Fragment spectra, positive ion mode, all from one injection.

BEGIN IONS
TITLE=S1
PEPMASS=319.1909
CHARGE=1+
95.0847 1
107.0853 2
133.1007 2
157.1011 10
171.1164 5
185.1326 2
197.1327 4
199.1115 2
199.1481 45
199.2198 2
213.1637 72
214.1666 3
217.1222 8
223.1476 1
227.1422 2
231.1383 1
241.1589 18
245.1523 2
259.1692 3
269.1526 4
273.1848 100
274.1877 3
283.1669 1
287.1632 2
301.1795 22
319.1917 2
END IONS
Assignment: Likely formula C19H26O4 ([M+H]+, ion C19H27O4+). RT = 2.6 min.
Assigned peaks: 157.1011 C12H13+; 171.1164 C13H15+; 199.1481 C15H19+; 213.1637 C16H21+; 217.1222 C14H17O2+; 241.1589 C17H21O+ (C2H6O3 lost); 273.1848 C18H25O2+ (CH2O2 lost); 301.1795 C19H25O3+ (H2O lost); 319.1917 C19H27O4+ precursor

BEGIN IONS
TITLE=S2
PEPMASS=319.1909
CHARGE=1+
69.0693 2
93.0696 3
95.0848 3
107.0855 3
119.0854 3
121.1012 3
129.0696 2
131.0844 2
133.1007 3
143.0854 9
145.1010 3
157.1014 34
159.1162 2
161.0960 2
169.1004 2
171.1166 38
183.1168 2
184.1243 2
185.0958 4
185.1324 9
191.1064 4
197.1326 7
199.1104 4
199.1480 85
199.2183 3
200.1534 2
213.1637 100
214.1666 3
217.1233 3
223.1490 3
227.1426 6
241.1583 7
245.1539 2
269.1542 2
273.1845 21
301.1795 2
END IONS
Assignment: Ion formula C19H27O4+; adduct and structure open. RT = 2.6 min.
Assigned peaks: 143.0854 C11H11+; 157.1014 C12H13+; 171.1166 C13H15+; 185.1324 C14H17+; 191.1064 C12H15O2+; 197.1326 C15H17+; 199.1480 C15H19+; 213.1637 C16H21+; 227.1426 C16H19O+ (C3H8O3 lost); 241.1583 C17H21O+ (C2H6O3 lost); 273.1845 C18H25O2+ (CH2O2 lost)

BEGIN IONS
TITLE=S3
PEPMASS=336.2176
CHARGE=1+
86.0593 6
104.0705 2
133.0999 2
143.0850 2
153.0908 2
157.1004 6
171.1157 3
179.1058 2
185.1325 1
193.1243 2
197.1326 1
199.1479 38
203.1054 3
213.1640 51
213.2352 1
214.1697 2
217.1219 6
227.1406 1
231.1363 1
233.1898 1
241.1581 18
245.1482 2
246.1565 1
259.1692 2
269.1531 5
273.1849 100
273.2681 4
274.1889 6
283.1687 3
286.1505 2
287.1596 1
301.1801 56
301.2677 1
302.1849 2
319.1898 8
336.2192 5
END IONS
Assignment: Ion formula C19H30NO4+; adduct and structure open. RT = 2.6 min.
Assigned peaks: 157.1004 C12H13+; 199.1479 C15H19+; 213.1640 C16H21+; 217.1219 C14H17O2+; 241.1581 C17H21O+ (C2H9NO3 lost); 269.1531 C18H21O2+ (CH9NO2 lost); 273.1849 C18H25O2+ (CH5NO2 lost); 301.1801 C19H25O3+ (H2O + NH3 lost); 319.1898 C19H27O4+ (NH3 lost); 336.2192 C19H30NO4+ precursor

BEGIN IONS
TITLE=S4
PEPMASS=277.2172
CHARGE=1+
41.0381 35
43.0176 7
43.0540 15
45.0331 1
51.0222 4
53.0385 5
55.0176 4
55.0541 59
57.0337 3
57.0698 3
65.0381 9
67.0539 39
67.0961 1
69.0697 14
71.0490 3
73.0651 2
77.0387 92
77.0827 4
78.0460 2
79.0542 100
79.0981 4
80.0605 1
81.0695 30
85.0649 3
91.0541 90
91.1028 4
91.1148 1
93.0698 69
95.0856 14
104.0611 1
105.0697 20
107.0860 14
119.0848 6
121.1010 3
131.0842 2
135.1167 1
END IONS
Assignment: Ion formula C18H29O2+; adduct and structure open. RT = 2.6 min.
Assigned peaks: 41.0381 C3H5+; 43.0176 C2H3O+; 43.0540 C3H7+; 51.0222 C4H3+; 53.0385 C4H5+; 55.0541 C4H7+; 65.0381 C5H5+; 67.0539 C5H7+; 69.0697 C5H9+; 77.0387 C6H5+; 79.0542 C6H7+; 81.0695 C6H9+; 91.0541 C7H7+; 93.0698 C7H9+; 95.0856 C7H11+; 105.0697 C8H9+; 107.0860 C8H11+; 119.0848 C9H11+

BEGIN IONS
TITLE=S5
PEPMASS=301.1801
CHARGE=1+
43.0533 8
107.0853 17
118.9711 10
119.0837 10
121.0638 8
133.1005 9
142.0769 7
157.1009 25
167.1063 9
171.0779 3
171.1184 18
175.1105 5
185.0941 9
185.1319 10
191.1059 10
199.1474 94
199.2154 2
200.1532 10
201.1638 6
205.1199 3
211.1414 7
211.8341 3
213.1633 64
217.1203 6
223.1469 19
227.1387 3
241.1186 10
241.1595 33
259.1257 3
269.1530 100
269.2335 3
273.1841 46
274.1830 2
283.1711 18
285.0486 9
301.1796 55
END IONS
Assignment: Ion formula C19H25O3+; adduct and structure open. May be an in-source fragment of S1. RT = 2.6 min.
Assigned peaks: 43.0533 C3H7+; 107.0853 C8H11+; 121.0638 C8H9O+; 133.1005 C10H13+; 157.1009 C12H13+; 167.1063 C10H15O2+; 175.1105 C12H15O+; 185.1319 C14H17+; 191.1059 C12H15O2+; 199.1474 C15H19+; 201.1638 C15H21+; 213.1633 C16H21+ (C3H4O3 lost); 223.1469 C17H19+ (C2H6O3 lost); 269.1530 C18H21O2+ (CH4O lost); 273.1841 C18H25O2+ (CO lost); 301.1796 C19H25O3+ precursor

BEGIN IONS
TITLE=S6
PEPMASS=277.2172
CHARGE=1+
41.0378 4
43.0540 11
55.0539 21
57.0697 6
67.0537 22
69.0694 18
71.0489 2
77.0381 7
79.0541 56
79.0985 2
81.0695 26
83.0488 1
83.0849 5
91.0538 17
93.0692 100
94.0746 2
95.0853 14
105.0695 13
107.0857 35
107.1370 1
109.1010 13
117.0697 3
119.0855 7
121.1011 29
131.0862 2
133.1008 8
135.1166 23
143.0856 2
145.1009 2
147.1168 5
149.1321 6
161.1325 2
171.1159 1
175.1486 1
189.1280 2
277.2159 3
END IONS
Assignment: Lipid FA 18:3;O (C18H30O3, [M+H-H2O]+), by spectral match. RT = 2.6 min.
Assigned peaks: 55.0539 C4H7+; 57.0697 C4H9+; 67.0537 C5H7+; 69.0694 C5H9+; 79.0541 C6H7+; 81.0695 C6H9+; 83.0849 C6H11+; 91.0538 C7H7+; 93.0692 C7H9+; 95.0853 C7H11+; 105.0695 C8H9+; 107.0857 C8H11+; 109.1010 C8H13+; 117.0697 C9H9+; 119.0855 C9H11+; 121.1011 C9H13+; 131.0862 C10H11+; 133.1008 C10H13+; 135.1166 C10H15+; 143.0856 C11H11+; 145.1009 C11H13+; 147.1168 C11H15+; 149.1321 C11H17+; 161.1325 C12H17+; 175.1486 C13H19+; 277.2159 C18H29O2+ precursor

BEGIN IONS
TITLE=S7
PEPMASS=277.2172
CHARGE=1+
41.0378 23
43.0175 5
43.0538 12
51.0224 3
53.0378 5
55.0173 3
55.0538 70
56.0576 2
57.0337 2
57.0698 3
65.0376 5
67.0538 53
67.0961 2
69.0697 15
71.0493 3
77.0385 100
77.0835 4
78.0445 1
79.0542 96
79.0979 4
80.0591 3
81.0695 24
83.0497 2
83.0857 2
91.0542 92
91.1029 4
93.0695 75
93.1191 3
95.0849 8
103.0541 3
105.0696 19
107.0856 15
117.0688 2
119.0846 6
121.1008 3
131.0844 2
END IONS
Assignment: Ion formula C18H29O2+; adduct and structure open. RT = 2.6 min.
Assigned peaks: 41.0378 C3H5+; 43.0175 C2H3O+; 43.0538 C3H7+; 53.0378 C4H5+; 55.0538 C4H7+; 65.0376 C5H5+; 67.0538 C5H7+; 69.0697 C5H9+; 77.0385 C6H5+; 79.0542 C6H7+; 81.0695 C6H9+; 91.0542 C7H7+; 93.0695 C7H9+; 95.0849 C7H11+; 105.0696 C8H9+; 107.0856 C8H11+; 119.0846 C9H11+

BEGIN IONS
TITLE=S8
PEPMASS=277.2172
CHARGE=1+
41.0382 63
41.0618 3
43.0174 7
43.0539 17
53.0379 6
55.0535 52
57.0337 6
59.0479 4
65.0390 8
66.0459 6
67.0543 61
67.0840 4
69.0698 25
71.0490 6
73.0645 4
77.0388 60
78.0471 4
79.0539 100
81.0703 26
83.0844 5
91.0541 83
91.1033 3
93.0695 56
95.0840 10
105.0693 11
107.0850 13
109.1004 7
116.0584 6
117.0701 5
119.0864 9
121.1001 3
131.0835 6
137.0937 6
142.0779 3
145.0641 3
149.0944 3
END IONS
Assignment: Ion formula C18H29O2+; adduct and structure open. RT = 2.7 min.
Assigned peaks: 41.0382 C3H5+; 43.0174 C2H3O+; 43.0539 C3H7+; 53.0379 C4H5+; 55.0535 C4H7+; 57.0337 C3H5O+; 65.0390 C5H5+; 67.0543 C5H7+; 69.0698 C5H9+; 71.0490 C4H7O+; 73.0645 C4H9O+; 77.0388 C6H5+; 79.0539 C6H7+; 81.0703 C6H9+; 83.0844 C6H11+; 91.0541 C7H7+; 93.0695 C7H9+; 105.0693 C8H9+; 107.0850 C8H11+; 109.1004 C8H13+; 117.0701 C9H9+

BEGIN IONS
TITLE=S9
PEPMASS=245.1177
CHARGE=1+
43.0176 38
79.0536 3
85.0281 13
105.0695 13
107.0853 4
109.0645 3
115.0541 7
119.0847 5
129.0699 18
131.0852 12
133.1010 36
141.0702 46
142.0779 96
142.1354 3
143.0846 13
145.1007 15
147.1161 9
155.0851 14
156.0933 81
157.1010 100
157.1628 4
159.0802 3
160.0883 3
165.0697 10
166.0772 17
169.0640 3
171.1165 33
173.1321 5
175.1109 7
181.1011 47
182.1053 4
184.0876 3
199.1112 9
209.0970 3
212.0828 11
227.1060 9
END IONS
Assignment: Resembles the [M+H]+ spectrum of Pterosin A (Cc1cc2c(c(C)c1CCO)C(=O)C(C)(CO)C2, m/z 249.1485); the precursor differs by -H4. Ion C15H17O3+, neutral C15H16O3. The link is tentative. RT = 2.7 min.
Assigned peaks: 79.0536 C6H7+; 105.0695 C8H9+; 115.0541 C9H7+; 119.0847 C9H11+; 129.0699 C10H9+; 131.0852 C10H11+; 133.1010 C10H13+; 141.0702 C11H9+; 142.0779 C11H10+•; 143.0846 C11H11+; 145.1007 C11H13+; 155.0851 C12H11+ (C3H6O3 lost); 156.0933 C12H12+•; 157.1010 C12H13+ (C3H4O3 lost); 159.0802 C11H11O+ (C4H6O2 lost); 165.0697 C13H9+ (C2H8O3 lost); 166.0772 C13H10+•; 169.0640 C12H9O+ (C3H8O2 lost); 171.1165 C13H15+ (C2H2O3 lost); 173.1321 C13H17+ (C2O3 lost); 181.1011 C14H13+ (CH2O2 + H2O lost); 199.1112 C14H15O+ (CH2O2 lost)

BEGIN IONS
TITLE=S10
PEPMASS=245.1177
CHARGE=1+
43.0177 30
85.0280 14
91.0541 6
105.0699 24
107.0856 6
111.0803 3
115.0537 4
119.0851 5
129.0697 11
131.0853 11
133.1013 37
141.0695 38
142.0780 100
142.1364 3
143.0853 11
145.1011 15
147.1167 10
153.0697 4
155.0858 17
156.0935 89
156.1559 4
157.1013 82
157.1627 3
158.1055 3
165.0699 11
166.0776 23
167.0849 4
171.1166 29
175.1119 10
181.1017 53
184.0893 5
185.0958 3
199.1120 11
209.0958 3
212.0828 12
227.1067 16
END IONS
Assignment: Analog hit: a known compound | CC1=C2CC3OC3(C)CCC3OC3(C)CC2(O)OC1=O | [M+H-H2O]+ | delta -18.0106 | -H2O. That gives C15H17O3+. The scaffold is a hypothesis. RT = 2.8 min.
Assigned peaks: 91.0541 C7H7+; 105.0699 C8H9+; 115.0537 C9H7+; 119.0851 C9H11+; 129.0697 C10H9+; 131.0853 C10H11+; 133.1013 C10H13+; 141.0695 C11H9+; 142.0780 C11H10+•; 143.0853 C11H11+; 145.1011 C11H13+; 147.1167 C11H15+ (C4H2O3 lost); 153.0697 C12H9+ (C3H8O3 lost); 155.0858 C12H11+ (C3H6O3 lost); 156.0935 C12H12+•; 157.1013 C12H13+ (C3H4O3 lost); 165.0699 C13H9+ (C2H8O3 lost); 166.0776 C13H10+•; 167.0849 C13H11+ (C2H6O3 lost); 171.1166 C13H15+ (C2H2O3 lost); 175.1119 C12H15O+ (C3H2O2 lost); 181.1017 C14H13+ (CH2O2 + H2O lost); 185.0958 C13H13O+ (C2H4O2 lost); 199.1120 C14H15O+ (CH2O2 lost); 209.0958 C15H13O+ (2 H2O lost); 227.1067 C15H15O2+ (H2O lost)

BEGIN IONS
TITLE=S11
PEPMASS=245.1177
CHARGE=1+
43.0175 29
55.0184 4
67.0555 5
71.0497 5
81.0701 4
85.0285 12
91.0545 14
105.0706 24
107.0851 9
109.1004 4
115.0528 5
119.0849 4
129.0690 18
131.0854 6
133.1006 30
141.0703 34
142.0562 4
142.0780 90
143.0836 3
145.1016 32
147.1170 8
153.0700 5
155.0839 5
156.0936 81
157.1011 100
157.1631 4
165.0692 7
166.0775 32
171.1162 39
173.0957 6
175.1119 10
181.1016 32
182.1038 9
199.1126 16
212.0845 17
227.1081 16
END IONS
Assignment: Ion formula C15H17O3+; adduct and structure open. RT = 2.8 min.
Assigned peaks: 43.0175 C2H3O+; 55.0184 C3H3O+; 71.0497 C4H7O+; 85.0285 C4H5O2+; 91.0545 C7H7+; 107.0851 C8H11+; 109.1004 C8H13+; 129.0690 C10H9+; 131.0854 C10H11+; 133.1006 C10H13+; 141.0703 C11H9+; 142.0780 C11H10+•; 145.1016 C11H13+; 147.1170 C11H15+ (C4H2O3 lost); 153.0700 C12H9+ (C3H8O3 lost); 156.0936 C12H12+•; 157.1011 C12H13+ (C3H4O3 lost); 165.0692 C13H9+ (C2H8O3 lost); 166.0775 C13H10+•; 171.1162 C13H15+ (C2H2O3 lost); 173.0957 C12H13O+ (C3H4O2 lost); 175.1119 C12H15O+ (C3H2O2 lost); 181.1016 C14H13+ (CH2O2 + H2O lost)

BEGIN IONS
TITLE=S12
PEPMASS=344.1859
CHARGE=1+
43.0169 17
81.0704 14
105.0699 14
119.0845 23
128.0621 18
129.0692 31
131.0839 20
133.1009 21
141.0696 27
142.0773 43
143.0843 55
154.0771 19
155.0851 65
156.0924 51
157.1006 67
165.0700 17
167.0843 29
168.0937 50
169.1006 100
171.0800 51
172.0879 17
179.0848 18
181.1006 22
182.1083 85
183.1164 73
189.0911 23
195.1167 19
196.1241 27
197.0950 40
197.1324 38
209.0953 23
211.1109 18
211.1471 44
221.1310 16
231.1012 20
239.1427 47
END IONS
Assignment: Ion formula C20H26NO4+; adduct and structure open. RT = 2.8 min.
Assigned peaks: 43.0169 C2H3O+; 81.0704 C6H9+; 105.0699 C8H9+; 119.0845 C9H11+; 128.0621 C10H8+•; 129.0692 C10H9+; 133.1009 C10H13+; 141.0696 C11H9+; 142.0773 C11H10+•; 143.0843 C11H11+; 154.0771 C12H10+•; 155.0851 C12H11+; 156.0924 C12H12+•; 157.1006 C12H13+; 165.0700 C13H9+; 167.0843 C13H11+; 168.0937 C13H12+•; 169.1006 C13H13+; 171.0800 C12H11O+; 172.0879 C12H12O+•; 179.0848 C14H11+; 181.1006 C14H13+; 182.1083 C14H14+•; 183.1164 C14H15+; 189.0911 C12H13O2+; 195.1167 C15H15+; 196.1241 C15H16+•; 197.0950 C14H13O+; 197.1324 C15H17+; 209.0953 C15H13O+; 211.1109 C15H15O+; 211.1471 C16H19+; 221.1310 C17H17+; 231.1012 C14H15O3+; 239.1427 C17H19O+

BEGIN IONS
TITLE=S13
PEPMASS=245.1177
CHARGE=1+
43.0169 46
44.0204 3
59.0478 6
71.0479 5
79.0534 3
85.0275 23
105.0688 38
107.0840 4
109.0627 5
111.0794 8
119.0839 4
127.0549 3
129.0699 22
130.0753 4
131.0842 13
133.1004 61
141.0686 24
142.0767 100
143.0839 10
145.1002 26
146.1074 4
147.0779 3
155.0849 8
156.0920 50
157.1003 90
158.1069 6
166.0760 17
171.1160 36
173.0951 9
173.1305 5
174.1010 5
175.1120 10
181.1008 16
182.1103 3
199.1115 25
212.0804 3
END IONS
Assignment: Ion formula C15H17O3+; adduct and structure open. RT = 2.8 min.
Assigned peaks: 43.0169 C2H3O+; 85.0275 C4H5O2+; 105.0688 C8H9+; 111.0794 C7H11O+; 129.0699 C10H9+; 133.1004 C10H13+; 141.0686 C11H9+; 142.0767 C11H10+•; 145.1002 C11H13+; 155.0849 C12H11+ (C3H6O3 lost); 156.0920 C12H12+•; 157.1003 C12H13+ (C3H4O3 lost); 171.1160 C13H15+ (C2H2O3 lost); 173.0951 C12H13O+ (C3H4O2 lost); 175.1120 C12H15O+ (C3H2O2 lost); 181.1008 C14H13+ (CH2O2 + H2O lost); 199.1115 C14H15O+ (CH2O2 lost)

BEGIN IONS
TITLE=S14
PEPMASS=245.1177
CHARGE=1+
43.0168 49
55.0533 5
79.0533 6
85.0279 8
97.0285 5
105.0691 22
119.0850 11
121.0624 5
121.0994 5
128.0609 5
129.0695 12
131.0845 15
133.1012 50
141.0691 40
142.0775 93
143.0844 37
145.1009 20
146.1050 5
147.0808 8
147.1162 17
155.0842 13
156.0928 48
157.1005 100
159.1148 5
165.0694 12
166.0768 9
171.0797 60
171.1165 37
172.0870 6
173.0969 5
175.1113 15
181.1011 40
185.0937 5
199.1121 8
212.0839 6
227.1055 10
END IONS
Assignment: Ion formula C15H17O3+; adduct and structure open. RT = 3.0 min.
Assigned peaks: 43.0168 C2H3O+; 55.0533 C4H7+; 79.0533 C6H7+; 85.0279 C4H5O2+; 97.0285 C5H5O2+; 105.0691 C8H9+; 119.0850 C9H11+; 129.0695 C10H9+; 131.0845 C10H11+; 133.1012 C10H13+; 141.0691 C11H9+; 142.0775 C11H10+•; 143.0844 C11H11+; 145.1009 C11H13+; 147.0808 C10H11O+ (C5H6O2 lost); 147.1162 C11H15+ (C4H2O3 lost); 156.0928 C12H12+•; 157.1005 C12H13+ (C3H4O3 lost); 165.0694 C13H9+ (C2H8O3 lost); 171.0797 C12H11O+ (C3H6O2 lost); 171.1165 C13H15+ (C2H2O3 lost); 175.1113 C12H15O+ (C3H2O2 lost); 181.1011 C14H13+ (CH2O2 + H2O lost); 199.1121 C14H15O+ (CH2O2 lost); 227.1055 C15H15O2+ (H2O lost)

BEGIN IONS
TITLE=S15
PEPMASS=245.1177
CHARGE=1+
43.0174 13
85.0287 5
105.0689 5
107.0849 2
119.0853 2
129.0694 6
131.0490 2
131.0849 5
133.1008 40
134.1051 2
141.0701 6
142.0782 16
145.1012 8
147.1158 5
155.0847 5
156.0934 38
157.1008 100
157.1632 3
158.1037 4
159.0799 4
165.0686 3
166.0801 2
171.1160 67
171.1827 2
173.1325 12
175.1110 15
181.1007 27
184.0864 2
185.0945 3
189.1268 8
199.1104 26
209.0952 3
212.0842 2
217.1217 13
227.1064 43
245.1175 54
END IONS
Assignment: Ion formula C15H17O3+; adduct and structure open. RT = 3.0 min.
Assigned peaks: 43.0174 C2H3O+; 85.0287 C4H5O2+; 105.0689 C8H9+; 129.0694 C10H9+; 131.0849 C10H11+; 133.1008 C10H13+; 141.0701 C11H9+; 142.0782 C11H10+•; 145.1012 C11H13+; 147.1158 C11H15+ (C4H2O3 lost); 155.0847 C12H11+ (C3H6O3 lost); 156.0934 C12H12+•; 157.1008 C12H13+ (C3H4O3 lost); 159.0799 C11H11O+ (C4H6O2 lost); 171.1160 C13H15+ (C2H2O3 lost); 173.1325 C13H17+ (C2O3 lost); 175.1110 C12H15O+ (C3H2O2 lost); 181.1007 C14H13+ (CH2O2 + H2O lost); 189.1268 C13H17O+ (C2O2 lost); 199.1104 C14H15O+ (CH2O2 lost); 217.1217 C14H17O2+ (CO lost); 227.1064 C15H15O2+ (H2O lost); 245.1175 C15H17O3+ precursor

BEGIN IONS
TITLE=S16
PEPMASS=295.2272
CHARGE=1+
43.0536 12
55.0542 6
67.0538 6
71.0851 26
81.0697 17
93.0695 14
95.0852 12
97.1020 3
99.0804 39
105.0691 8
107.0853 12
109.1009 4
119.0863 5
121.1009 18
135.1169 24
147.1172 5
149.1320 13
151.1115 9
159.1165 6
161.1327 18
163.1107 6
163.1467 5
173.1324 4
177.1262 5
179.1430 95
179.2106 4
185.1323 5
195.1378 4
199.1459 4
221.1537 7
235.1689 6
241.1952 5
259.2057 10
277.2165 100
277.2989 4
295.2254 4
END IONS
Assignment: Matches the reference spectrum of FA 18:3;O: C18H30O3, ion [M+H]+. RT = 3.1 min.
Assigned peaks: 81.0697 C6H9+; 93.0695 C7H9+; 95.0852 C7H11+; 99.0804 C6H11O+; 105.0691 C8H9+; 107.0853 C8H11+; 109.1009 C8H13+; 119.0863 C9H11+; 121.1009 C9H13+; 135.1169 C10H15+; 147.1172 C11H15+; 149.1320 C11H17+; 151.1115 C10H15O+; 159.1165 C12H15+; 161.1327 C12H17+; 163.1107 C11H15O+; 177.1262 C12H17O+; 179.1430 C12H19O+; 195.1378 C12H19O2+; 221.1537 C14H21O2+ (C4H10O lost); 235.1689 C15H23O2+ (C3H8O lost); 241.1952 C18H25+ (3 H2O lost); 259.2057 C18H27O+ (2 H2O lost); 277.2165 C18H29O2+ (H2O lost); 295.2254 C18H31O3+ precursor

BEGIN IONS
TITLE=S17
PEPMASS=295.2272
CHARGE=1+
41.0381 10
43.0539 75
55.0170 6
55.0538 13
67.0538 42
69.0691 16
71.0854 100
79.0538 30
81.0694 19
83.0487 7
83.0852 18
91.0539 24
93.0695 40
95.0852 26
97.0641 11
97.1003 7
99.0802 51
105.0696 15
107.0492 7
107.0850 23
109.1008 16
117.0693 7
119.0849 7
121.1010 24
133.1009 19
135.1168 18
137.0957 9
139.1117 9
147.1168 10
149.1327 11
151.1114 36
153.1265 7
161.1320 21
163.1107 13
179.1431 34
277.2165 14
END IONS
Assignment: Ion formula C18H31O3+; adduct and structure open. RT = 3.1 min.
Assigned peaks: 41.0381 C3H5+; 43.0539 C3H7+; 55.0170 C3H3O+; 55.0538 C4H7+; 67.0538 C5H7+; 69.0691 C5H9+; 71.0854 C5H11+; 79.0538 C6H7+; 81.0694 C6H9+; 83.0487 C5H7O+; 83.0852 C6H11+; 91.0539 C7H7+; 93.0695 C7H9+; 95.0852 C7H11+; 97.0641 C6H9O+; 97.1003 C7H13+; 99.0802 C6H11O+; 105.0696 C8H9+; 107.0492 C7H7O+; 107.0850 C8H11+; 109.1008 C8H13+; 117.0693 C9H9+; 119.0849 C9H11+; 121.1010 C9H13+; 133.1009 C10H13+; 135.1168 C10H15+; 137.0957 C9H13O+; 139.1117 C9H15O+; 147.1168 C11H15+; 149.1327 C11H17+; 151.1114 C10H15O+; 153.1265 C10H17O+; 161.1320 C12H17+; 163.1107 C11H15O+; 179.1431 C12H19O+; 277.2165 C18H29O2+ (H2O lost)

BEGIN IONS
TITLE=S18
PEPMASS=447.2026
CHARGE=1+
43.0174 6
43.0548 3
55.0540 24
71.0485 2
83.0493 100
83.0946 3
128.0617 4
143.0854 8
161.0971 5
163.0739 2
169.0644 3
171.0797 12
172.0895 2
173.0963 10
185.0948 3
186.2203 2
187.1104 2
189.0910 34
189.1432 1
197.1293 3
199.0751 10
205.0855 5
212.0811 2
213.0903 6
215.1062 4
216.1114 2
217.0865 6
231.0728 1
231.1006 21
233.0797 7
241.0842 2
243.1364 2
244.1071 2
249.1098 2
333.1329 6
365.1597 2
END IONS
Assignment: Best ion formula, uncertain: C24H31O8+. RT = 3.1 min.
Assigned peaks: 43.0174 C2H3O+; 55.0540 C4H7+; 83.0493 C5H7O+; 143.0854 C11H11+; 171.0797 C12H11O+; 173.0963 C12H13O+; 189.0910 C12H13O2+; 199.0751 C13H11O2+; 205.0855 C12H13O3+; 213.0903 C14H13O2+; 217.0865 C13H13O3+; 231.1006 C14H15O3+; 233.0797 C13H13O4+; 333.1329 C18H21O6+

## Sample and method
Organism: Thapsia garganica
Preparation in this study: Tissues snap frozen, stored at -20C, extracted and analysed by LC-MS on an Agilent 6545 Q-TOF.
Dataset: Thapsia Chemical Defense
